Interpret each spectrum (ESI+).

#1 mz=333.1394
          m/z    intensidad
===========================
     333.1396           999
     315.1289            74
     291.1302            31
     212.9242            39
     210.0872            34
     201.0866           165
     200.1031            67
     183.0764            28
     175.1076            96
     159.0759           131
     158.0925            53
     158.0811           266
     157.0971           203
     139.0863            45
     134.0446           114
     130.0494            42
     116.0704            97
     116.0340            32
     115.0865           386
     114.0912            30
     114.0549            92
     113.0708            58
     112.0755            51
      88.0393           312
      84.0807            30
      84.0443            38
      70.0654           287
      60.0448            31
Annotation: C12H21N4O7+; most likely C12H20N4O7 as [M+H]+. No structure assigned. Class: Carboxylic acids and derivatives. RT 0.3 min.
Candidates for C12H20N4O7 [M+H]+, with the chance of each: CC(=O)NC(CCCNC(=N)NC(CC(=O)O)C(=O)O)C(=O)O (in silico), p=0.22; none of these, p=0.78

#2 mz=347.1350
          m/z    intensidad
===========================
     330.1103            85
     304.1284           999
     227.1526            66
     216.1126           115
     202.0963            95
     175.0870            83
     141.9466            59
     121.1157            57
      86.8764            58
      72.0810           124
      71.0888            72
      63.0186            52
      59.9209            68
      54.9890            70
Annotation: Ion formula C16H19N4O5+; adduct and structure open. RT 1.3 min.

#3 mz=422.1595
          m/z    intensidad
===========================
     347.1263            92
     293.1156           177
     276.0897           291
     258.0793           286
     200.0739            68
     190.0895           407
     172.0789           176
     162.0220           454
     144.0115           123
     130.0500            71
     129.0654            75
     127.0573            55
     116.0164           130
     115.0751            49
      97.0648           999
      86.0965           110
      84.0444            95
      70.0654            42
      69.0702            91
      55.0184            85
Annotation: C16H28N3O8S+; most likely C16H27N3O8S as [M+H]+. No structure assigned. Class: Carboxylic acids and derivatives. RT 2.3 min.
Candidates for C16H27N3O8S [M+H]+, with the chance of each: CCCC(CC(=O)O)SCC(NC(=O)CCC(N)C(=O)O)C(=O)NCC(=O)O (in silico), p=0.11; CCC(O)C(CC=O)SCC(NC(=O)CCC(N)C(=O)O)C(=O)NCC(=O)O (in silico), p=0.03; none of these, p=0.86

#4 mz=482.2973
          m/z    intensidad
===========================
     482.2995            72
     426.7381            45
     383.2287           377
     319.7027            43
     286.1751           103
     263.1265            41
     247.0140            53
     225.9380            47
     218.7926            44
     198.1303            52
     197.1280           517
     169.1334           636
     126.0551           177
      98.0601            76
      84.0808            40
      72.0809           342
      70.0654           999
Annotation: C23H40N5O6+; most likely C23H39N5O6 as [M+H]+. No structure assigned. Class: Polypeptides. RT 2.4 min.
Candidates for C23H39N5O6 [M+H]+, with the chance of each: CC(NC(=O)C(NC(=O)C1CCCN1C(=O)C1CCCN1C(=O)C(N)C(C)C)C(C)C)C(=O)O (in silico), p=0.23; none of these, p=0.77

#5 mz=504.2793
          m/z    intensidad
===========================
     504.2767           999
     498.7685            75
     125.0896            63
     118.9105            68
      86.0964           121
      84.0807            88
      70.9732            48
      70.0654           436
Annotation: C23H39N5NaO6+; most likely C23H39N5O6 as [M+Na]+. No structure assigned. Class: Polypeptides. Another ion of the same compound would help confirm this. RT 2.4 min.

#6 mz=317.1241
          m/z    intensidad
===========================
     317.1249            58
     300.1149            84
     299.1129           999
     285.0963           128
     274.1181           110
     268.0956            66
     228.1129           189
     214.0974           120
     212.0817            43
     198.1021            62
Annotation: C15H17N4O4+; most likely C15H16N4O4 as [M+H]+. No structure assigned. Class: Pteridines and derivatives. RT 3.0 min.

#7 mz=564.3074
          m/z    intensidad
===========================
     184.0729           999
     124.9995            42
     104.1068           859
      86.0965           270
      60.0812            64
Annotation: Ion formula C28H48NNaO7P+; adduct and structure open. Class: Glycerophospholipids. RT 4.4 min.

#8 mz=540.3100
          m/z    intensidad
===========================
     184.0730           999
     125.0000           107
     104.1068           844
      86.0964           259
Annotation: [M+H]+ of LPC 20:6, C28H46NO7P (rule-based lipid annotation). The chain is known only by its carbons and double bonds. RT 4.9 min.

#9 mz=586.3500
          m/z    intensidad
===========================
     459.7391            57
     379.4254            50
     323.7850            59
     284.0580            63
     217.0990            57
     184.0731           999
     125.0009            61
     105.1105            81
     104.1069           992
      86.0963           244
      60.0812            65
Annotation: [M+H]+ of PC 22:4, C30H52NO8P. RT 5.4 min.

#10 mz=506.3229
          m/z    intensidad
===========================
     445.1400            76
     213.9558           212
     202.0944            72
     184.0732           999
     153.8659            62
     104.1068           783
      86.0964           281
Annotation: lysophosphatidylcholine; LPC 17:2; C25H48NO7P; [M+H]+. RT 5.8 min.

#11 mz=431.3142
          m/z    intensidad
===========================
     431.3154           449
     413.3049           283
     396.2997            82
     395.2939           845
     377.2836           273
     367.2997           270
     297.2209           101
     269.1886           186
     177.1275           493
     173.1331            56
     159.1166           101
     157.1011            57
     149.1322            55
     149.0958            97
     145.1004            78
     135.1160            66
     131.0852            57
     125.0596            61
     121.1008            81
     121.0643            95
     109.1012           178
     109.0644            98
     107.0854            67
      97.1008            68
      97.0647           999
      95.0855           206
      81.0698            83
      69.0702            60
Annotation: Level 3: C27H42O4 | [M+H]+ | C12(C)CCC3C(C(O)CC4=CC(=O)CCC43C)C1CCC2C(C)CCCC(C)C(=O)O or isomer Could also be CC(CCCC(C)C1CCC2C3C(O)C=C4CC(=O)CCC4(C)C3CCC12C)C(=O)O. Class: Lipids and lipid-like molecules / Steroids and steroid derivatives. RT 6.2 min.

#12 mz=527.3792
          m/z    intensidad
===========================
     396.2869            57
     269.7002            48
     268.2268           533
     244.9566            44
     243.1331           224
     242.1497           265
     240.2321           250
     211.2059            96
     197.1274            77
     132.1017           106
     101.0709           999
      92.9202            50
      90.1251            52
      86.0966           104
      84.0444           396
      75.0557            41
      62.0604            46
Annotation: C27H51N4O6+; most likely C27H50N4O6 as [M+H]+. No structure assigned. Class: Carboxylic acids and derivatives. RT 6.3 min.
Candidates for C27H50N4O6 [M+H]+, with the chance of each: CCCCCCCCCCCCCC(=O)NCC(=O)NC(CCC(N)=O)C(=O)NC(CC(C)C)C(=O)O (in silico), p=0.07; CCCCCCCCCCCCCC(=O)NCC(=O)NC(CCC(N)=O)C(=O)NC(C(=O)O)C(C)CC (in silico), p=0.03; none of these, p=0.90

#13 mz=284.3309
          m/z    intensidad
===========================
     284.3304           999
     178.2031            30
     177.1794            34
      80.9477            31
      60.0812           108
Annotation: Ion formula C19H42N+; adduct and structure open. Class: Organonitrogen compounds. RT 7.1 min.

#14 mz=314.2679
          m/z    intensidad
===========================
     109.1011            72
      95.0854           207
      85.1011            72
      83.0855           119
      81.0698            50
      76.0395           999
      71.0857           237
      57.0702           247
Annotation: Putatively N-palmitoylglycine (C18H35NO3, [M+H]+): CCCCCCCCCCCCCCCC(=O)NCC(=O)O Chain isomers are possible. (Organic acids and derivatives / Carboxylic acids and derivatives). RT 7.3 min.

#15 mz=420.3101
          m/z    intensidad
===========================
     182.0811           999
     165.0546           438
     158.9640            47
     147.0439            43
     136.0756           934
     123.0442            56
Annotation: Tyr-C16:0, C25H41NO4, [M+H]+, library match (level 2). SMILES CCCCCCCCCCCCCCCC(=O)NC(Cc1ccc(O)cc1)C(=O)O Chain, branch and double-bond positions are not determined. (Organic acids and derivatives / Carboxylic acids and derivatives). RT 7.4 min.

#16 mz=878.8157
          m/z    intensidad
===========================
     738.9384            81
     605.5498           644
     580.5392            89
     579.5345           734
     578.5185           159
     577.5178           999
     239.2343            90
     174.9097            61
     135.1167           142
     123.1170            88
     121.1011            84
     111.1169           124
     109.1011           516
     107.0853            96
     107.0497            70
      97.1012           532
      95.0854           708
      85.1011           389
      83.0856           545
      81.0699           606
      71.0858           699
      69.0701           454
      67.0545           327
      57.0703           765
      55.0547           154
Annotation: Lipid: TG 52:1 (C55H104O6, [M+NH4]+). RT 9.9 min.

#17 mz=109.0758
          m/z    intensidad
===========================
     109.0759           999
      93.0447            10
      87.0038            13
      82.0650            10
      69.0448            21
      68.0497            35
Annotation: Ion formula C6H9N2+; adduct and structure open. RT 11.7 min.

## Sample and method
Species: Mus musculus
Acquired on: Q Exactive
Preparation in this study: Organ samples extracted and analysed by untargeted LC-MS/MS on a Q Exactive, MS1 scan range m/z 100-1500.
Sex: female
Material: liver
Project: ABX 3D Mouse Plates 22-28
